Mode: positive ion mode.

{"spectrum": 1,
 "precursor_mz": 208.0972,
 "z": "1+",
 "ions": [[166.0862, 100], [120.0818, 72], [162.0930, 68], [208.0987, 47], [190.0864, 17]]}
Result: [M+H]+, C11H13NO3, CC(=O)NC(Cc1ccccc1)C(=O)O, N-acetylphenylalanine [level 2]. (Organic acids and derivatives / Carboxylic acids and derivatives). Retention 767 s.
Fragment ions: 120.0818: C8H10N+ phenylalanine immonium; 162.0930: C10H12NO+ (loss of CH2O2); 166.0862: C9H12NO2+ (loss of C2H2O); 190.0864: C11H12NO2+ (loss of H2O); 208.0987: precursor

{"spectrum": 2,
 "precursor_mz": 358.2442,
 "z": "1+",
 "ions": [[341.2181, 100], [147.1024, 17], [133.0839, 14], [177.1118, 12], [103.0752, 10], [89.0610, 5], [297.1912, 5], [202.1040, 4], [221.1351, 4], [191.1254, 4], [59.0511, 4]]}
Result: Ion C15H36NO8+, likely [M+NH4]+ of C15H32O8; structure open. Class: Organooxygen compounds. Retention 743 s.
Fragment ions: 89.0610: C4H9O2+; 103.0752: C5H11O2+; 147.1024: C7H15O3+; 177.1118: C8H17O4+ (loss of C7H19NO4); 297.1912: C13H29O7+ (loss of C2H7NO); 341.2181: C15H33O8+ (loss of NH3)
Structure candidates for C15H32O8 [M+NH4]+, most likely first: COCCOCCOCCOCCOCCOCCOCCO 0.45; OCCCOCCOCCOCCOCCOCCOCCO 0.25; CC(O)COCCOCCOCCOCCOCCOCCO 0.03; other 0.27

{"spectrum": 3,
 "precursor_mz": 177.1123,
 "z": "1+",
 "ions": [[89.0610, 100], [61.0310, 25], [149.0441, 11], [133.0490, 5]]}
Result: Ion formula C8H17O4+; adduct and structure open. Retention 757 s.
Fragment ions: 89.0610: C4H9O2+ (loss of C4H8O2); 133.0490: C5H9O4+ (loss of C3H8)

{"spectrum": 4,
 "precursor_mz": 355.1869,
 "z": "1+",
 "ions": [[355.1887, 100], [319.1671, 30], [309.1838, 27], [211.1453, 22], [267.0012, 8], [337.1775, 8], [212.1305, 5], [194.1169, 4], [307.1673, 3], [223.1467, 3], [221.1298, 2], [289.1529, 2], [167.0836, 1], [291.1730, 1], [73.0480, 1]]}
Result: Ion formula probably C17H27N2O6+. Retention 726 s.
Fragment ions: 194.1169: C11H16NO2+ (loss of C6H11NO4); 211.1453: C11H19N2O2+ (loss of C6H8O4); 212.1305: C11H18NO3+ (loss of C6H9NO3); 221.1298: C12H17N2O2+ (loss of C5H10O4); 223.1467: C12H19N2O2+ (loss of C5H8O4); 307.1673: C16H23N2O4+ (loss of CH4O2); 309.1838: C16H25N2O4+ (loss of CH2O2); 319.1671: C17H23N2O4+ (loss of 2 H2O); 337.1775: C17H25N2O5+ (loss of H2O); 355.1887: precursor
Structure candidates for C17H26N2O6 [M+H]+, most likely first: CC(C)CC1C(=O)N2CCCC2C2(O)OC(C(=O)O)(C(C)C)C(=O)N12 0.14; O=C(O)CC=CCC(=O)NCCCCCNC(=O)CC=CCC(=O)O (in silico) 0.03; other 0.83

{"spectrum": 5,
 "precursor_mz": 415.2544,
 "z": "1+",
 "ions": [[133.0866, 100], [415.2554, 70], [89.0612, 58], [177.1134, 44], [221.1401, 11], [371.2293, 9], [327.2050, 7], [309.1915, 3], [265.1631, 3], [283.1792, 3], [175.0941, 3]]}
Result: Nonaethylene glycol, C18H38O10, [M+H]+, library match (level 2). SMILES OCCOCCOCCOCCOCCOCCOCCOCCOCCO. (Organic oxygen compounds > Organooxygen compounds). Retention 731 s.
Fragment ions: 89.0612: C4H9O2+ from *CCOCCO; 133.0866: C6H13O3+ from *CCOCCOCCO; 177.1134: C8H17O4+ from *CCOCCOCCOCCO; 221.1401: C10H21O5+ from *CCOCCOCCOCCOCCO; 309.1915: C14H29O7+ from *CCOCCOCCOCCOCCOCCOCCO; 327.2050: C14H31O8+ from *OCCOCCOCCOCCOCCOCCOCCO; 371.2293: C16H35O9+ (loss of C2H4O); 415.2554: precursor

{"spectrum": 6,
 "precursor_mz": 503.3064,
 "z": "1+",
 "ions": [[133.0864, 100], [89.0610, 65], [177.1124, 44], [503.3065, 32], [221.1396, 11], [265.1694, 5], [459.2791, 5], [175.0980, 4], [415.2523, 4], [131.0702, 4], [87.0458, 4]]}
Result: [M+H]+ of undecaethylene glycol (C22H46O12); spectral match. C(COCCOCCO)OCCOCCOCCOCCOCCOCCOCCOCCO. Belongs to Organic oxygen compounds > Organooxygen compounds. Retention 764 s.
Fragment ions: 89.0610: C4H9O2+ from *CCOCCO; 131.0702: C6H11O3+; 133.0864: C6H13O3+ from *CCOCCOCCO; 175.0980: C8H15O4+; 177.1124: C8H17O4+ from *CCOCCOCCOCCO; 221.1396: C10H21O5+ from *CCOCCOCCOCCOCCO; 503.3065: precursor

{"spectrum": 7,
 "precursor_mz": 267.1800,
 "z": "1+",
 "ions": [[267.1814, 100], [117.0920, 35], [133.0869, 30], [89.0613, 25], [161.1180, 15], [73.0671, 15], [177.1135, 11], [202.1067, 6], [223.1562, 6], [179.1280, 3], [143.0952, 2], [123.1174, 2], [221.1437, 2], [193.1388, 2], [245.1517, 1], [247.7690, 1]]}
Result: Ion C12H27O6+, likely [M+H]+ of C12H26O6; structure open. Class: Organooxygen compounds. Retention 737 s.
Fragment ions: 117.0920: C6H13O2+ (loss of C6H14O4); 123.1174: C9H15+ (loss of C3H12O6); 133.0869: C6H13O3+ (loss of C6H14O3); 161.1180: C8H17O3+ (loss of C4H10O3); 177.1135: C8H17O4+ (loss of C4H10O2); 179.1280: C8H19O4+ (loss of C4H8O2); 223.1562: C10H23O5+ (loss of C2H4O); 267.1814: precursor
Structure candidates for C12H26O6 [M+H]+, most likely first: 3,6,9,12,15-Pentaoxaheptadecan-1-ol, CCOCCOCCOCCOCCOCCO 0.35; other 0.65

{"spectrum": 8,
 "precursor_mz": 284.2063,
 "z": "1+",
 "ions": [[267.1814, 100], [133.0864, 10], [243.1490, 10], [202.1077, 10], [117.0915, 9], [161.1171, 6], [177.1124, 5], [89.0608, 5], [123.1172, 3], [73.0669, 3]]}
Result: Ion C12H30NO6+, likely [M+NH4]+ of C12H26O6; structure open. Class: Organooxygen compounds. Retention 737 s.
Fragment ions: 89.0608: C4H9O2+ (loss of C8H21NO4); 117.0915: C6H13O2+ (loss of C6H17NO4); 133.0864: C6H13O3+ (loss of C6H17NO3); 267.1814: C12H27O6+ (loss of NH3)
Structure candidates for C12H26O6 [M+NH4]+, most likely first: 3,6,9,12,15-Pentaoxaheptadecan-1-ol, CCOCCOCCOCCOCCOCCO 0.40; other 0.60

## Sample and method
Instrument: TripleTOF 5600
Treatment: 5.13 M NaCl
Method: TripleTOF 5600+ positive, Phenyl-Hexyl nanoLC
Run type: medium control
Material: culture medium
Dataset: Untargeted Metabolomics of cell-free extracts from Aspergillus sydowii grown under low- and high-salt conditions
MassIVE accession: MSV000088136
